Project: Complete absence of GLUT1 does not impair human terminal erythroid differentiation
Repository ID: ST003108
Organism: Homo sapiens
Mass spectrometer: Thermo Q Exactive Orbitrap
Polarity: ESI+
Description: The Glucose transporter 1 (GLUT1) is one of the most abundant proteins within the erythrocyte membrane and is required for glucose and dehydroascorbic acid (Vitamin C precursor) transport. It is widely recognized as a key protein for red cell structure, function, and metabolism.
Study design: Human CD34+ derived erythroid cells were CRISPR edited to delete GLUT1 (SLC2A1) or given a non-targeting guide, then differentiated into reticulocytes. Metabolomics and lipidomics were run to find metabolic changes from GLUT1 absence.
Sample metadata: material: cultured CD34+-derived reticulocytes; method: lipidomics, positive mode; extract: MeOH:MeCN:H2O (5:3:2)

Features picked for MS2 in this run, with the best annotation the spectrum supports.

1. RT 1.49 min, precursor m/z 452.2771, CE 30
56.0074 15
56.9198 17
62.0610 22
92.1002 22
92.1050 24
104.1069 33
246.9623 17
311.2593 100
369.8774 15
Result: [M+H]+ of LPE 16:1, C21H42NO7P (rule-based lipid annotation). The chain is known only by its carbons and double bonds.
Peak formulas, by exact mass: m/z 62.0610 C2H8NO+ | m/z 311.2593 C19H35O3+ (loss of C2H8NO4P)

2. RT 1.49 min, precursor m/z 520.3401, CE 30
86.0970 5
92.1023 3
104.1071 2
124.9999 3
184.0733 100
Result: Level 3: LPC 18:2 | C26H50NO7P | [M+H]+.
Peak formulas, by exact mass: m/z 86.0970 C5H12N+ | m/z 184.0733 C5H15NO4P+

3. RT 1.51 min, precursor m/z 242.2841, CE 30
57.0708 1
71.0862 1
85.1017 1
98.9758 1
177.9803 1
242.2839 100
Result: The ion is C16H36N+. Class: Organonitrogen compounds. Estimated probability 1.00.
Peak formulas, by exact mass: m/z 57.0708 C4H9+ (loss of C12H27N) | m/z 71.0862 C5H11+ (loss of C11H25N) | m/z 85.1017 C6H13+ (loss of C10H23N) | m/z 242.2839 C16H36N+ precursor

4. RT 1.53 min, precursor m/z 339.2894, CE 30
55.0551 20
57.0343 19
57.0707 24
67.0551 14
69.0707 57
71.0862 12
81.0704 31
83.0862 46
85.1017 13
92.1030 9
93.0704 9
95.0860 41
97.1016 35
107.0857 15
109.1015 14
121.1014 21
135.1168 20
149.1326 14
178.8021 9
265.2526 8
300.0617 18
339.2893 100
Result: Likely formula C21H40O4 ([M+H-H2O]+, ion C21H39O3+). Class: Glycerolipids. Estimated probability 0.97.
Peak formulas, by exact mass: m/z 55.0551 C4H7+ | m/z 57.0343 C3H5O+ | m/z 57.0707 C4H9+ | m/z 67.0551 C5H7+ | m/z 69.0707 C5H9+ | m/z 71.0862 C5H11+ | m/z 81.0704 C6H9+ | m/z 83.0862 C6H11+ | m/z 85.1017 C6H13+ | m/z 93.0704 C7H9+ | m/z 95.0860 C7H11+ | m/z 97.1016 C7H13+ | m/z 107.0857 C8H11+ | m/z 109.1015 C8H13+ | m/z 121.1014 C9H13+ | m/z 135.1168 C10H15+ | m/z 149.1326 C11H17+ (loss of C10H22O3) | m/z 265.2526 C18H33O+ (loss of C3H6O2) | m/z 339.2893 C21H39O3+ precursor

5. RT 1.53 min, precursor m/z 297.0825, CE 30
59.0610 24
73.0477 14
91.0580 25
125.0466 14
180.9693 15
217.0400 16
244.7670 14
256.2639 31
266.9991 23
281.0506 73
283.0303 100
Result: No annotation.

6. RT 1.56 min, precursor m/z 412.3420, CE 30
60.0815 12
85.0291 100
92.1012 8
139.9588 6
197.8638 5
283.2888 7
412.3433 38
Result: The ion is C24H46NO4+. Class: Fatty Acyls. Estimated probability 0.95.
Peak formulas, by exact mass: m/z 60.0815 C3H10N+ | m/z 85.0291 C4H5O2+ | m/z 412.3433 C24H46NO4+ precursor

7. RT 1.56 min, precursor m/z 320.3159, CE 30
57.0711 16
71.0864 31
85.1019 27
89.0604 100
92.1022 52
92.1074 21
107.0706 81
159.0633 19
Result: Likely formula C18H38O3 ([M+NH4]+, ion C18H42NO3+). Estimated probability 0.90.
Possible structures for C18H38O3 [M+NH4]+ (probability): 0.50 2-(2-tetradecoxyethoxy)ethanol, CCCCCCCCCCCCCCOCCOCCO | 0.50 not listed
Peak formulas, by exact mass: m/z 71.0864 C5H11+ | m/z 85.1019 C6H13+ | m/z 107.0706 C4H11O3+

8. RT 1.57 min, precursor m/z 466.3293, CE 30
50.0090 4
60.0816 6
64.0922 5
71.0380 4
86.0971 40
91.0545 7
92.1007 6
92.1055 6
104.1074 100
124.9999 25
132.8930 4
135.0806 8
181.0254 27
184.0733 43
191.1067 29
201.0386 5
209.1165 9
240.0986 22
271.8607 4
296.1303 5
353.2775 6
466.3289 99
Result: Likely formula C23H48NO6P ([M+H]+, ion C23H49NO6P+). Estimated probability 0.93.
Peak formulas, by exact mass: m/z 60.0816 C3H10N+ | m/z 86.0971 C5H12N+ | m/z 91.0545 C7H7+ | m/z 104.1074 C5H14NO+ | m/z 124.9999 C2H6O4P+ | m/z 135.0806 C9H11O+ | m/z 184.0733 C5H15NO4P+ | m/z 191.1067 C12H15O2+ | m/z 466.3289 C23H49NO6P+ precursor

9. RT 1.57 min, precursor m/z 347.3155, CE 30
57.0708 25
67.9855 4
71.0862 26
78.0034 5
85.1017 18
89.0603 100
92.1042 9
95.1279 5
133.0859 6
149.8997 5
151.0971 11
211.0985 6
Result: The ion is C20H43O4+. Class: Organooxygen compounds. May be an in-source fragment. Estimated probability 1.00.
Peak formulas, by exact mass: m/z 57.0708 C4H9+ | m/z 71.0862 C5H11+ | m/z 85.1017 C6H13+ | m/z 151.0971 C6H15O4+ (loss of C14H28)

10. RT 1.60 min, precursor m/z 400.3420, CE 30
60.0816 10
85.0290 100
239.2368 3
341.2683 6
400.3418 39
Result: The ion is C23H46NO4+. Estimated probability 1.00.
Peak formulas, by exact mass: m/z 60.0816 C3H10N+ | m/z 85.0290 C4H5O2+ | m/z 400.3418 C23H46NO4+ precursor

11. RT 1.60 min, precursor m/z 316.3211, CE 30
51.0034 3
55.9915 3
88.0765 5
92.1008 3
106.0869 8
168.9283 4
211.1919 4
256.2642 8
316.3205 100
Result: The ion is C19H42NO2+. Estimated probability 1.00.
Peak formulas, by exact mass: m/z 256.2642 C16H34NO+ (loss of C3H8O) | m/z 316.3205 C19H42NO2+ precursor

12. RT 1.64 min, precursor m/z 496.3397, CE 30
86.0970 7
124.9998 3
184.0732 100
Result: The ion is C24H51NO7P+. Estimated probability 1.00.
Peak formulas, by exact mass: m/z 86.0970 C5H12N+ | m/z 184.0732 C5H15NO4P+
